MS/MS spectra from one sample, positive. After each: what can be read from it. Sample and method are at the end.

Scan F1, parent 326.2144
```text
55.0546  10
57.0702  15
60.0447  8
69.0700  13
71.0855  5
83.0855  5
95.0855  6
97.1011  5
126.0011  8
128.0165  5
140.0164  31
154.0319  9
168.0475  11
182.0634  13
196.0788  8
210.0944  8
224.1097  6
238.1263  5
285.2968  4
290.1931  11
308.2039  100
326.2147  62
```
Likely formula C18H31NO2S ([M+H]+, ion C18H32NO2S+). Retention 3.4 min.
Peak assignments: 55.0546 = C4H7+; 57.0702 = C4H9+; 60.0447 = C2H6NO+; 69.0700 = C5H9+; 71.0855 = C5H11+; 83.0855 = C6H11+; 95.0855 = C7H11+; 97.1011 = C7H13+; 126.0011 = C5H4NOS+; 128.0165 = C5H6NOS+; 140.0164 = C6H6NOS+; 154.0319 = C7H8NOS+; 168.0475 = C8H10NOS+; 182.0634 = C9H12NOS+; 196.0788 = C10H14NOS+; 210.0944 = C11H16NOS+; 224.1097 = C12H18NOS+; 238.1263 = C13H20NOS+ (loss of C5H12O); 290.1931 = C18H28NS+ (loss of 2 H2O); 308.2039 = C18H30NOS+ (loss of H2O); 326.2147 = precursor

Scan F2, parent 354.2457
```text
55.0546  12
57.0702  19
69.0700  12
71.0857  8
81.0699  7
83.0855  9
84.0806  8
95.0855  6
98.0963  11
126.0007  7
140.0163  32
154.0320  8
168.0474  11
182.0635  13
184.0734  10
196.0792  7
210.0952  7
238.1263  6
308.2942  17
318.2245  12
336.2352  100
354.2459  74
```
Likely formula C20H35NO2S ([M+H]+, ion C20H36NO2S+). Retention 3.5 min.
Chance of each structure for C20H35NO2S [M+H]+: 2-hexadecyl-1,3-thiazole-4-carboxylic acid, CCCCCCCCCCCCCCCCc1nc(C(=O)O)cs1 (25%); other (75%)
Peak assignments: 55.0546 = C4H7+; 57.0702 = C4H9+; 69.0700 = C5H9+; 71.0857 = C5H11+; 81.0699 = C6H9+; 83.0855 = C6H11+; 84.0806 = C5H10N+; 95.0855 = C7H11+; 98.0963 = C6H12N+; 126.0007 = C5H4NOS+; 140.0163 = C6H6NOS+; 154.0320 = C7H8NOS+; 168.0474 = C8H10NOS+; 182.0635 = C9H12NOS+; 196.0792 = C10H14NOS+; 210.0952 = C11H16NOS+; 238.1263 = C13H20NOS+; 318.2245 = C20H32NS+ (loss of 2 H2O); 336.2352 = C20H34NOS+ (loss of H2O); 354.2459 = precursor

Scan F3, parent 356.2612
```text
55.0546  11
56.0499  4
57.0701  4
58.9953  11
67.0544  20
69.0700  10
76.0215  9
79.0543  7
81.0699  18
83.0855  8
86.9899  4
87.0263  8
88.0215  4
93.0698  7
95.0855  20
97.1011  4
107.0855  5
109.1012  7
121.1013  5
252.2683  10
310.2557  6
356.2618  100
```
Ion formula probably C20H38NO2S+. Retention 3.1 min.
Chance of each structure for C20H37NO2S [M+H]+: CCCCCCCCC=CCCCCCCC1NC(C(=O)O)CS1 (in silico) (20%); other (80%)
Peak assignments: 55.0546 = C4H7+; 56.0499 = C3H6N+; 57.0701 = C4H9+; 58.9953 = C2H3S+; 67.0544 = C5H7+; 69.0700 = C5H9+; 76.0215 = C2H6NS+; 79.0543 = C6H7+; 81.0699 = C6H9+; 83.0855 = C6H11+; 86.9899 = C3H3OS+; 87.0263 = C4H7S+; 88.0215 = C3H6NS+; 93.0698 = C7H9+; 95.0855 = C7H11+; 97.1011 = C7H13+; 107.0855 = C8H11+; 109.1012 = C8H13+; 121.1013 = C9H13+; 252.2683 = C17H34N+; 310.2557 = C19H36NS+ (loss of CH2O2); 356.2618 = precursor

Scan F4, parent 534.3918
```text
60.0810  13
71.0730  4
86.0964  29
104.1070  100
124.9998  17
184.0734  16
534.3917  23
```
Composition C28H57NO6P+; not identified further. Likely class: Glycerophospholipids. Retention 3.0 min.
Peak assignments: 60.0810 = C3H10N+; 86.0964 = C5H12N+; 104.1070 = C5H14NO+; 124.9998 = C2H6O4P+; 184.0734 = C5H15NO4P+; 534.3917 = precursor

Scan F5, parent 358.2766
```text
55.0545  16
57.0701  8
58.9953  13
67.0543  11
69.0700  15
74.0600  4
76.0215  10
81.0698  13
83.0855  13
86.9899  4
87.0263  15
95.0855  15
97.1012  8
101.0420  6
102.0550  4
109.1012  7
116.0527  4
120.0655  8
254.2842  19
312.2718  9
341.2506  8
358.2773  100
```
Likely formula C20H39NO2S ([M+H]+, ion C20H40NO2S+). Likely class: Carboxylic acids and derivatives. Retention 3.3 min.
Chance of each structure for C20H39NO2S [M+H]+: CCCCCCCCCCCCCCCCC1NC(C(=O)O)CS1 (in silico) (23%); other (77%)
Peak assignments: 55.0545 = C4H7+; 57.0701 = C4H9+; 58.9953 = C2H3S+; 67.0543 = C5H7+; 69.0700 = C5H9+; 74.0600 = C3H8NO+; 76.0215 = C2H6NS+; 81.0698 = C6H9+; 83.0855 = C6H11+; 86.9899 = C3H3OS+; 87.0263 = C4H7S+; 95.0855 = C7H11+; 97.1012 = C7H13+; 101.0420 = C5H9S+; 102.0550 = C4H8NO2+; 109.1012 = C8H13+; 116.0527 = C5H10NS+; 254.2842 = C17H36N+; 312.2718 = C19H38NS+ (loss of CH2O2); 341.2506 = C20H37O2S+ (loss of NH3); 358.2773 = precursor

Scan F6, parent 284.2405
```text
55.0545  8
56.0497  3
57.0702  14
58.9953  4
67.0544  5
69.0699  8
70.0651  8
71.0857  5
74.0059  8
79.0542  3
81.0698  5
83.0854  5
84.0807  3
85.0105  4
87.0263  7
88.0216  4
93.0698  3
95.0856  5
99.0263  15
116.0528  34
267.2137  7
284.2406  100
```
Level 4: C17H33NS | [M+H]+. Retention 3.6 min.
Peak assignments: 55.0545 = C4H7+; 56.0497 = C3H6N+; 57.0702 = C4H9+; 58.9953 = C2H3S+; 67.0544 = C5H7+; 69.0699 = C5H9+; 70.0651 = C4H8N+; 71.0857 = C5H11+; 74.0059 = C2H4NS+; 79.0542 = C6H7+; 81.0698 = C6H9+; 83.0854 = C6H11+; 84.0807 = C5H10N+; 85.0105 = C4H5S+; 87.0263 = C4H7S+; 88.0216 = C3H6NS+; 93.0698 = C7H9+; 95.0856 = C7H11+; 99.0263 = C5H7S+; 116.0528 = C5H10NS+; 267.2137 = C17H31S+ (loss of NH3); 284.2406 = precursor

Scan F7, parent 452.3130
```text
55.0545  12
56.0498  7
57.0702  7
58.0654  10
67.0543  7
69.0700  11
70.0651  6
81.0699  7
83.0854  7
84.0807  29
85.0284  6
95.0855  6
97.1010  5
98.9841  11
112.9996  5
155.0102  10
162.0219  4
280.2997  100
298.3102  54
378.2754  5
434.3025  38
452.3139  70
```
[M+H]+ of LPE O-17:1, C22H46NO6P. Retention 3.2 min.
Peak assignments: 55.0545 = C4H7+; 56.0498 = C3H6N+; 57.0702 = C4H9+; 58.0654 = C3H8N+; 67.0543 = C5H7+; 69.0700 = C5H9+; 70.0651 = C4H8N+; 81.0699 = C6H9+; 83.0854 = C6H11+; 84.0807 = C5H10N+; 85.0284 = C4H5O2+; 95.0855 = C7H11+; 97.1010 = C7H13+; 98.9841 = H4O4P+; 112.9996 = CH6O4P+; 155.0102 = C3H8O5P+; 280.2997 = C19H38N+; 298.3102 = C19H40NO+; 378.2754 = C19H41NO4P+ (loss of C3H6O2); 434.3025 = C22H45NO5P+ (loss of H2O); 452.3139 = precursor

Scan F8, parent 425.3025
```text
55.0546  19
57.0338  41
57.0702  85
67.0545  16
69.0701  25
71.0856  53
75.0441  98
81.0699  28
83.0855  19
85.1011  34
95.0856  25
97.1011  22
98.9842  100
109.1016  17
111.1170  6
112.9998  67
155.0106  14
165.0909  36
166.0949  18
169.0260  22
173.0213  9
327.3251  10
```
Composition C21H46O6P+; not identified further. Likely class: Glycerophospholipids. Retention 3.7 min.
Peak assignments: 55.0546 = C4H7+; 57.0338 = C3H5O+; 57.0702 = C4H9+; 67.0545 = C5H7+; 69.0701 = C5H9+; 71.0856 = C5H11+; 75.0441 = C3H7O2+; 81.0699 = C6H9+; 83.0855 = C6H11+; 85.1011 = C6H13+; 95.0856 = C7H11+; 97.1011 = C7H13+; 98.9842 = H4O4P+; 109.1016 = C8H13+; 111.1170 = C8H15+; 112.9998 = CH6O4P+; 155.0106 = C3H8O5P+; 165.0909 = C10H13O2+; 169.0260 = C4H10O5P+; 173.0213 = C3H10O6P+; 327.3251 = C21H43O2+ (loss of H3PO4)

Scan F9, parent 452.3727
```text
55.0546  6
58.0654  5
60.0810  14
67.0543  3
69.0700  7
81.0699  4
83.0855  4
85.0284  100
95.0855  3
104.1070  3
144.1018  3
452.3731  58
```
Composition C27H50NO4+; not identified further. Likely class: Fatty Acyls. Retention 3.0 min.
Peak assignments: 55.0546 = C4H7+; 58.0654 = C3H8N+; 60.0810 = C3H10N+; 69.0700 = C5H9+; 81.0699 = C6H9+; 83.0855 = C6H11+; 85.0284 = C4H5O2+; 452.3731 = precursor

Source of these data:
Organism: Mus musculus
Acquired on: Q Exactive
Sample: material: small intestine tissue; setting: jejunum; treatment: Trypanosoma cruzi infection; method: C8 reverse phase, positive mode, Q Exactive ddMS2; distance from anus: 25 cm; health: Chagas disease; time: 12 days post infection
Data set: Mice GIMap Small-Intestine Positive
